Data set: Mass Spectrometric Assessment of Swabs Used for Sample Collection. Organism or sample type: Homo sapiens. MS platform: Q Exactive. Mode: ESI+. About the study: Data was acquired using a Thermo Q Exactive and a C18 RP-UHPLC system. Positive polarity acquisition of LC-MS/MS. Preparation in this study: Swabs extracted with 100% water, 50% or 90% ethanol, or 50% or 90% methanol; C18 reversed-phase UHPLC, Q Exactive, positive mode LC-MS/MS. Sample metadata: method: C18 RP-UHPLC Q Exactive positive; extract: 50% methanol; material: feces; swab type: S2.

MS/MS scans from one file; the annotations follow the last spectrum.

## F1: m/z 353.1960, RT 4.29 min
- 71.0495 / 226 C4H7O+
- 71.0858 / 159 C5H11+
- 81.0702 / 252 C6H9+
- 93.0700 / 163 C7H9+
- 95.0857 / 232 C7H11+
- 97.0650 / 156 C6H9O+
- 99.0442 / 249 C5H7O2+
- 107.0856 / 162 C8H11+
- 109.0652 / 164 C7H9O+
- 111.0805 / 92 C7H11O+
- 119.0858 / 142 C9H11+
- 121.1019 / 89 C9H13+
- 123.0808 / 181 C8H11O+
- 125.0598 / 185 C7H9O2+
- 125.0962 / 188 C8H13O+
- 127.1124 / 144 C8H15O+
- 149.0965 / 206 C10H13O+
- 179.1071 / 140 C11H15O2+ loss of C8H14O4
- 182.1544 / 203
- 209.1171 / 999 C12H17O3+ loss of C7H12O3
- 335.1856 / 174 C19H27O5+ loss of H2O
- 353.1921 / 621 C19H29O6+ (precursor)
## F2: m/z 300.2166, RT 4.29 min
- 55.0547 / 47 C4H7+
- 69.0700 / 26 C5H9+
- 81.0700 / 63 C6H9+
- 83.0856 / 27 C6H11+
- 95.0855 / 106 C7H11+
- 99.0805 / 51 C6H11O+
- 100.1120 / 26 C6H14N+
- 105.0333 / 47 C7H5O+ loss of C9H25NO3
- 107.0856 / 52 C8H11+ loss of C8H19NO4
- 114.1280 / 115 C7H16N+ loss of C9H14O4
- 124.1122 / 27 C8H14N+ loss of C8H16O4
- 125.0963 / 26 C8H13O+ loss of C8H17NO3
- 128.1067 / 48 C7H14NO+ loss of C9H16O3
- 140.1067 / 84 C8H14NO+ loss of C8H16O3
- 142.1229 / 274 C8H16NO+ loss of C8H14O3
- 227.0598 / 28
- 245.0699 / 68
- 264.1956 / 140 C16H26NO2+ loss of 2 H2O
- 270.2060 / 111 C15H28NO3+ loss of CH2O
- 272.2221 / 93 C15H30NO3+ loss of CO
- 282.2062 / 140 C16H28NO3+ loss of H2O
- 300.2165 / 999 C16H30NO4+ (precursor)
## F3: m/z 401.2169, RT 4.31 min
- 55.0548 / 306 C4H7+
- 67.0546 / 80 C5H7+
- 69.0703 / 145 C5H9+
- 79.0545 / 58 C6H7+
- 81.0701 / 58 C6H9+
- 83.0857 / 999 C6H11+
- 93.0699 / 59 C7H9+
- 97.1013 / 572 C7H13+
- 107.0856 / 146 C8H11+
- 111.0805 / 436 C7H11O+
- 125.0962 / 635 C8H13O+
- 129.0912 / 79 C7H13O2+
- 135.0805 / 64 C9H11O+
- 139.0755 / 66 C8H11O2+
- 157.0861 / 183 C8H13O3+
- 171.1017 / 80 C9H15O3+
- 175.0967 / 458 C8H15O4+
- 189.1123 / 402 C9H17O4+
- 213.1122 / 164 C11H17O4+ loss of C9H16O4
- 227.1281 / 165 C12H19O4+ loss of C8H14O4
- 383.2071 / 51 C20H31O7+ loss of H2O
- 401.2173 / 285 C20H33O8+ (precursor)
## F4: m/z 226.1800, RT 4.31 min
- 55.0548 / 412 C4H7+ loss of C9H17NO2
- 67.0546 / 402 C5H7+ loss of C8H17NO2
- 69.0701 / 195 C5H9+ loss of C8H15NO2
- 79.0545 / 247 C6H7+ loss of C7H17NO2
- 81.0700 / 487 C6H9+ loss of C7H15NO2
- 83.0857 / 474 C6H11+ loss of C7H13NO2
- 93.0699 / 245 C7H9+ loss of C6H15NO2
- 95.0856 / 368 C7H11+ loss of C6H13NO2
- 97.1013 / 938 C7H13+ loss of C6H11NO2
- 105.0336 / 202
- 107.0857 / 546 C8H11+ loss of C5H13NO2
- 109.1013 / 267 C8H13+ loss of C5H11NO2
- 111.0803 / 156 C7H11O+ loss of C6H13NO
- 121.1012 / 223 C9H13+ loss of C4H11NO2
- 125.0962 / 924 C8H13O+ loss of C5H11NO
- 135.0803 / 153
- 163.1483 / 422 C12H19+ loss of CH5NO2
- 173.1322 / 132
- 180.1384 / 155
- 180.1749 / 798 C12H22N+ loss of CH2O2
- 189.1122 / 495
- 226.1807 / 999 C13H24NO2+ (precursor)
## F5: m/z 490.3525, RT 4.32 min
- 70.0655 / 152 C4H8N+
- 95.0856 / 63 C7H11+
- 100.0756 / 89 C5H10NO+
- 105.0701 / 52 C8H9+
- 107.0855 / 83 C8H11+
- 121.0649 / 116 C8H9O+
- 121.1013 / 68 C9H13+
- 125.0962 / 59 C8H13O+
- 147.1170 / 64 C11H15+
- 159.1169 / 59 C12H15+
- 161.0964 / 67 C11H13O+
- 161.1326 / 264 C12H17+
- 165.0913 / 51 C10H13O2+
- 178.1224 / 57 C11H16NO+
- 255.2108 / 237 C19H27+
- 273.2215 / 477 C19H29O+
- 383.2951 / 246 C26H39O2+ loss of C3H9NO3
- 412.3208 / 237 C27H42NO2+ loss of C2H6O3
- 430.3320 / 999 C27H44NO3+ loss of C2H4O2
- 431.3351 / 124
- 472.3399 / 91
- 490.3539 / 494 C29H48NO5+ (precursor)

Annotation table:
F1 (353.1960): Ion formula C19H29O6+; adduct and structure open.
F2 (300.2166): Ion formula C16H30NO4+; adduct and structure open. Confidence 0.97.
F3 (401.2169): Best ion formula, uncertain: C20H33O8+.
F4 (226.1800): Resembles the [M+H-H2O]+ spectrum of FA 13:1;O2 (m/z 227.1642); the precursor differs by +HN -O. Ion formula C13H24NO2+. The formula is firmer than the structure.
F5 (490.3525): Ion formula C29H48NO5+; adduct and structure open. Likely class: Steroids and steroid derivatives.
